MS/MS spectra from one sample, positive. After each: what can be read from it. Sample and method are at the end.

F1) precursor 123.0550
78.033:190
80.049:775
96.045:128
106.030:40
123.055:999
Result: C6H6N2O, seen as [M+H]+; assigned to Nicotinamide, NC(=O)c1cccnc1. Likely class: Pyridines and derivatives. RT 1.7 min.
Peak assignments: m/z 78.033 C5H4N+ (CH3NO lost); m/z 80.049 C5H6N+ (HNCO lost); m/z 96.045 C5H6NO+ (HCN lost); m/z 106.030 C6H4NO+ (NH3 lost); m/z 123.055 precursor
Candidates for C6H6N2O [M+H]+, with the chance of each: Nicotinamide, NC(=O)c1cccnc1, p=91%; not listed, p=9%

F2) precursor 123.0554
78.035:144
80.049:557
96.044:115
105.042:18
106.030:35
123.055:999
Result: C6H6N2O, seen as [M+H]+; assigned to Nicotinamide, NC(=O)c1cccnc1. Likely class: Pyridines and derivatives. RT 2.0 min.
Peak assignments: m/z 78.035 C5H4N+ (CH3NO lost); m/z 80.049 C5H6N+ (HNCO lost); m/z 96.044 C5H6NO+ (HCN lost); m/z 106.030 C6H4NO+ (NH3 lost); m/z 123.055 precursor
Candidates for C6H6N2O [M+H]+, with the chance of each: Nicotinamide, NC(=O)c1cccnc1, p=91%; not listed, p=9%

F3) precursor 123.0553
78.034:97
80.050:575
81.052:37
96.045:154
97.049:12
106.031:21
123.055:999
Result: C6H6N2O, seen as [M+H]+; assigned to Nicotinamide, NC(=O)c1cccnc1. Likely class: Pyridines and derivatives. RT 1.8 min.
Peak assignments: m/z 78.034 C5H4N+ (CH3NO lost); m/z 80.050 C5H6N+ (HNCO lost); m/z 96.045 C5H6NO+ (HCN lost); m/z 123.055 precursor
Candidates for C6H6N2O [M+H]+, with the chance of each: Nicotinamide, NC(=O)c1cccnc1, p=91%; not listed, p=9%

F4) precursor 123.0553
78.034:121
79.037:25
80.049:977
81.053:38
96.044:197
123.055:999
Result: C6H6N2O, seen as [M+H]+; assigned to Nicotinamide, NC(=O)c1cccnc1. Likely class: Pyridines and derivatives. RT 2.0 min.
Peak assignments: m/z 78.034 C5H4N+ (CH3NO lost); m/z 80.049 C5H6N+ (HNCO lost); m/z 96.044 C5H6NO+ (HCN lost); m/z 123.055 precursor
Candidates for C6H6N2O [M+H]+, with the chance of each: Nicotinamide, NC(=O)c1cccnc1, p=91%; not listed, p=9%

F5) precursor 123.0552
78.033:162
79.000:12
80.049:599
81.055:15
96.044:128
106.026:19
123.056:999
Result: C6H6N2O, seen as [M+H]+; assigned to Nicotinamide, NC(=O)c1cccnc1. Likely class: Pyridines and derivatives. RT 1.9 min.
Peak assignments: m/z 78.033 C5H4N+ (CH3NO lost); m/z 80.049 C5H6N+ (HNCO lost); m/z 96.044 C5H6NO+ (HCN lost); m/z 123.056 precursor
Candidates for C6H6N2O [M+H]+, with the chance of each: Nicotinamide, NC(=O)c1cccnc1, p=90%; not listed, p=10%

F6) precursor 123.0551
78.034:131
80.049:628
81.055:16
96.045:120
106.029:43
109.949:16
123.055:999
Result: C6H6N2O, seen as [M+H]+; assigned to Nicotinamide, NC(=O)c1cccnc1. Likely class: Pyridines and derivatives. RT 1.8 min.
Peak assignments: m/z 78.034 C5H4N+ (CH3NO lost); m/z 80.049 C5H6N+ (HNCO lost); m/z 96.045 C5H6NO+ (HCN lost); m/z 106.029 C6H4NO+ (NH3 lost); m/z 123.055 precursor
Candidates for C6H6N2O [M+H]+, with the chance of each: Nicotinamide, NC(=O)c1cccnc1, p=90%; not listed, p=10%

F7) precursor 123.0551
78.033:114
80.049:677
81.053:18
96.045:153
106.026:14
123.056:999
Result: C6H6N2O, seen as [M+H]+; assigned to Nicotinamide, NC(=O)c1cccnc1. Likely class: Pyridines and derivatives. RT 1.9 min.
Peak assignments: m/z 78.033 C5H4N+ (CH3NO lost); m/z 80.049 C5H6N+ (HNCO lost); m/z 96.045 C5H6NO+ (HCN lost); m/z 123.056 precursor
Candidates for C6H6N2O [M+H]+, with the chance of each: Nicotinamide, NC(=O)c1cccnc1, p=90%; not listed, p=10%

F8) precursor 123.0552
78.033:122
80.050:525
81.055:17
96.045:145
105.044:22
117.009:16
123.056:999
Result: C6H6N2O, seen as [M+H]+; assigned to Nicotinamide, NC(=O)c1cccnc1. Likely class: Pyridines and derivatives. RT 1.8 min.
Peak assignments: m/z 78.033 C5H4N+ (CH3NO lost); m/z 80.050 C5H6N+ (HNCO lost); m/z 96.045 C5H6NO+ (HCN lost); m/z 105.044 C6H5N2+ (H2O lost); m/z 123.056 precursor
Candidates for C6H6N2O [M+H]+, with the chance of each: Nicotinamide, NC(=O)c1cccnc1, p=91%; not listed, p=9%

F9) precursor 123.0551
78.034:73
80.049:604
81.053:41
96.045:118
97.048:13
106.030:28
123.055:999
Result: C6H6N2O, seen as [M+H]+; assigned to Nicotinamide, NC(=O)c1cccnc1. Likely class: Pyridines and derivatives. RT 1.8 min.
Peak assignments: m/z 78.034 C5H4N+ (CH3NO lost); m/z 80.049 C5H6N+ (HNCO lost); m/z 96.045 C5H6NO+ (HCN lost); m/z 106.030 C6H4NO+ (NH3 lost); m/z 123.055 precursor
Candidates for C6H6N2O [M+H]+, with the chance of each: Nicotinamide, NC(=O)c1cccnc1, p=91%; not listed, p=9%

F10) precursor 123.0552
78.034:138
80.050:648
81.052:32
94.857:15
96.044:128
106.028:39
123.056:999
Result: C6H6N2O, seen as [M+H]+; assigned to Nicotinamide, NC(=O)c1cccnc1. Likely class: Pyridines and derivatives. RT 2.0 min.
Peak assignments: m/z 78.034 C5H4N+ (CH3NO lost); m/z 80.050 C5H6N+ (HNCO lost); m/z 96.044 C5H6NO+ (HCN lost); m/z 106.028 C6H4NO+ (NH3 lost); m/z 123.056 precursor
Candidates for C6H6N2O [M+H]+, with the chance of each: Nicotinamide, NC(=O)c1cccnc1, p=90%; not listed, p=10%

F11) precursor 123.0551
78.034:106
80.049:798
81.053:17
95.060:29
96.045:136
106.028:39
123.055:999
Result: C6H6N2O, seen as [M+H]+; assigned to Nicotinamide, NC(=O)c1cccnc1. Likely class: Pyridines and derivatives. RT 2.0 min.
Peak assignments: m/z 78.034 C5H4N+ (CH3NO lost); m/z 80.049 C5H6N+ (HNCO lost); m/z 96.045 C5H6NO+ (HCN lost); m/z 106.028 C6H4NO+ (NH3 lost); m/z 123.055 precursor
Candidates for C6H6N2O [M+H]+, with the chance of each: Nicotinamide, NC(=O)c1cccnc1, p=90%; not listed, p=10%

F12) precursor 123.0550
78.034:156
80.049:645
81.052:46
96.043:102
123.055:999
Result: C6H6N2O, seen as [M+H]+; assigned to Nicotinamide, NC(=O)c1cccnc1. Likely class: Pyridines and derivatives. RT 1.8 min.
Peak assignments: m/z 78.034 C5H4N+ (CH3NO lost); m/z 80.049 C5H6N+ (HNCO lost); m/z 123.055 precursor
Candidates for C6H6N2O [M+H]+, with the chance of each: Nicotinamide, NC(=O)c1cccnc1, p=91%; not listed, p=9%

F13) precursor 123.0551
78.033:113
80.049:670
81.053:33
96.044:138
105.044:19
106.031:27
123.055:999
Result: C6H6N2O, seen as [M+H]+; assigned to Nicotinamide, NC(=O)c1cccnc1. Likely class: Pyridines and derivatives. RT 1.8 min.
Peak assignments: m/z 78.033 C5H4N+ (CH3NO lost); m/z 80.049 C5H6N+ (HNCO lost); m/z 96.044 C5H6NO+ (HCN lost); m/z 123.055 precursor
Candidates for C6H6N2O [M+H]+, with the chance of each: Nicotinamide, NC(=O)c1cccnc1, p=91%; not listed, p=9%

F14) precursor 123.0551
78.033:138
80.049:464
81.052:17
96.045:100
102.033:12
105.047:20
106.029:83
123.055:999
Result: C6H6N2O, seen as [M+H]+; assigned to Nicotinamide, NC(=O)c1cccnc1. Likely class: Pyridines and derivatives. RT 2.1 min.
Peak assignments: m/z 78.033 C5H4N+ (CH3NO lost); m/z 80.049 C5H6N+ (HNCO lost); m/z 96.045 C5H6NO+ (HCN lost); m/z 106.029 C6H4NO+ (NH3 lost); m/z 123.055 precursor
Candidates for C6H6N2O [M+H]+, with the chance of each: Nicotinamide, NC(=O)c1cccnc1, p=90%; not listed, p=10%

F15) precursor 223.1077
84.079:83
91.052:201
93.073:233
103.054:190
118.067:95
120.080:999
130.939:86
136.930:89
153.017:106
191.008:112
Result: C11H15N2O3+; most likely C11H14N2O3 as [M+H]+. No structure assigned. Likely class: Carboxylic acids and derivatives. RT 1.7 min.
Peak assignments: m/z 91.052 C2H7N2O2+; m/z 103.054 C8H7+; m/z 118.067 C8H8N+; m/z 120.080 C8H10N+
Candidates for C11H14N2O3 [M+H]+, with the chance of each: Glycyl-phenylalanine, NCC(=O)NC(Cc1ccccc1)C(=O)O, p=8%; 2-(methylcarbamoylamino)-3-phenylpropanoic acid, CNC(=O)NC(Cc1ccccc1)C(=O)O, p=6%; not listed, p=86%

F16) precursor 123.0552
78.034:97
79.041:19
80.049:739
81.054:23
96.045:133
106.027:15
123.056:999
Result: C6H6N2O, seen as [M+H]+; assigned to Nicotinamide, NC(=O)c1cccnc1. Likely class: Pyridines and derivatives. RT 2.0 min.
Peak assignments: m/z 78.034 C5H4N+ (CH3NO lost); m/z 80.049 C5H6N+ (HNCO lost); m/z 96.045 C5H6NO+ (HCN lost); m/z 123.056 precursor
Candidates for C6H6N2O [M+H]+, with the chance of each: Nicotinamide, NC(=O)c1cccnc1, p=91%; not listed, p=9%

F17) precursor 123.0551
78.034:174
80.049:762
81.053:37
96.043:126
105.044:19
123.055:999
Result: C6H6N2O, seen as [M+H]+; assigned to Nicotinamide, NC(=O)c1cccnc1. Likely class: Pyridines and derivatives. RT 2.0 min.
Peak assignments: m/z 78.034 C5H4N+ (CH3NO lost); m/z 80.049 C5H6N+ (HNCO lost); m/z 96.043 C5H6NO+ (HCN lost); m/z 123.055 precursor
Candidates for C6H6N2O [M+H]+, with the chance of each: Nicotinamide, NC(=O)c1cccnc1, p=91%; not listed, p=9%

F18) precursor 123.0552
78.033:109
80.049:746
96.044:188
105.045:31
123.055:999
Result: C6H6N2O, seen as [M+H]+; assigned to Nicotinamide, NC(=O)c1cccnc1. Likely class: Pyridines and derivatives. RT 2.0 min.
Peak assignments: m/z 78.033 C5H4N+ (CH3NO lost); m/z 80.049 C5H6N+ (HNCO lost); m/z 96.044 C5H6NO+ (HCN lost); m/z 105.045 C6H5N2+ (H2O lost); m/z 123.055 precursor
Candidates for C6H6N2O [M+H]+, with the chance of each: Nicotinamide, NC(=O)c1cccnc1, p=90%; not listed, p=10%

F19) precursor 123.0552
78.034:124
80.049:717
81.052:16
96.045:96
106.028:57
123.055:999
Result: C6H6N2O, seen as [M+H]+; assigned to Nicotinamide, NC(=O)c1cccnc1. Likely class: Pyridines and derivatives. RT 1.9 min.
Peak assignments: m/z 78.034 C5H4N+ (CH3NO lost); m/z 80.049 C5H6N+ (HNCO lost); m/z 96.045 C5H6NO+ (HCN lost); m/z 106.028 C6H4NO+ (NH3 lost); m/z 123.055 precursor
Candidates for C6H6N2O [M+H]+, with the chance of each: Nicotinamide, NC(=O)c1cccnc1, p=91%; not listed, p=9%

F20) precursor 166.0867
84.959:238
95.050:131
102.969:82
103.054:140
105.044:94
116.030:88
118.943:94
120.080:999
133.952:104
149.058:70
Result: C9H12NO2+; most likely C9H11NO2 as [M+H]+. No structure assigned. RT 1.9 min.
Peak assignments: m/z 95.050 C6H7O+ (C3H5NO lost); m/z 103.054 C8H7+ (CH5NO2 lost); m/z 120.080 C8H10N+ (CH2O2 lost)

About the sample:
Organisms in the study include: Mus musculus, Trypanosoma cruzi
Instrument: maXis
Study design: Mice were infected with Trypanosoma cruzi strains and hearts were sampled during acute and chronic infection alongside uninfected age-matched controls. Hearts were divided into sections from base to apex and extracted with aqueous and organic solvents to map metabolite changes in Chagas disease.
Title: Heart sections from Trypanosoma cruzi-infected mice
